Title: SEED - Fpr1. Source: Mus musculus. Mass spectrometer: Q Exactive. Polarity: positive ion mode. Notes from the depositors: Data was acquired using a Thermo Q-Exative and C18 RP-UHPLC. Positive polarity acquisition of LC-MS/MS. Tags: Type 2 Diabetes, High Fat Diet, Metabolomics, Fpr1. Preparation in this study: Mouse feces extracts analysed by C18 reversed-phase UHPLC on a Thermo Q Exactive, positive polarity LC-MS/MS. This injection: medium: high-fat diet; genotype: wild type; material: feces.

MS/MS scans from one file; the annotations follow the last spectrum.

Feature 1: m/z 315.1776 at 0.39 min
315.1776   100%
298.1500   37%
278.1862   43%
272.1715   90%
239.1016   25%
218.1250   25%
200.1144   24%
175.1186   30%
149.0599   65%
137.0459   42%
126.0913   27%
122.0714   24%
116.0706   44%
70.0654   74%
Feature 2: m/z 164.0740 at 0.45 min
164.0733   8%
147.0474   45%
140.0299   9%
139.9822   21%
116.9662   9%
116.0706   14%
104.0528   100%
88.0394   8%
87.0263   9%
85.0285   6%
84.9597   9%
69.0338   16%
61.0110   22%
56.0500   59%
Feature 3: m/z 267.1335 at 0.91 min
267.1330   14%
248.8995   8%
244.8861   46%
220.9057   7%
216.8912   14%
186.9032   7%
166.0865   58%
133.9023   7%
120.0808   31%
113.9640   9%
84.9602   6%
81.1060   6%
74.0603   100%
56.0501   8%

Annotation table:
1 (315.1776): Ion C12H23N6O4+, likely [M+H]+ of C12H22N6O4; structure open.
Peak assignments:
- 70.0654 C4H8N+
- 116.0706 C5H10NO2+
- 122.0714 C6H8N3+
- 126.0913 C7H12NO+
- 137.0459 C5H5N4O+
- 175.1186 C6H15N4O2+
- 200.1144 C7H14N5O2+
- 218.1250 C7H16N5O3+ (loss of C5H7NO)
- 272.1715 C11H22N5O3+ (loss of HNCO)
- 298.1500 C12H20N5O4+ (loss of NH3)
- 315.1776 precursor
2 (164.0740): Level 3: C6H13NO2S | [M+H]+ | Methionine methyl ester or isomer | NC(CCSC)C(=O)OC. (Organic acids and derivatives / Carboxylic acids and derivatives).
Peak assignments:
- 56.0500 C3H6N+
- 61.0110 C2H5S+
- 87.0263 C4H7S+ (loss of C2H7NO2)
- 88.0394 C3H6NO2+ (loss of C3H8S)
- 104.0528 C4H10NS+ (loss of C2H4O2)
- 116.0706 C5H10NO2+ (loss of CH4S)
- 147.0474 C6H11O2S+ (loss of NH3)
- 164.0733 precursor
3 (267.1335): Ion C13H19N2O4+, likely [M+H]+ of C13H18N2O4; structure open. Likely class: Carboxylic acids and derivatives.
Chance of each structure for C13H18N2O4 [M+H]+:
- 0.21 H-Thr-Phe-OH, CC(O)C(N)C(=O)NC(Cc1ccccc1)C(=O)O
- 0.79 not listed
Peak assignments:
- 56.0501 C3H6N+
- 74.0603 C3H8NO+
- 120.0808 C8H10N+
- 166.0865 C9H12NO2+
- 267.1330 precursor
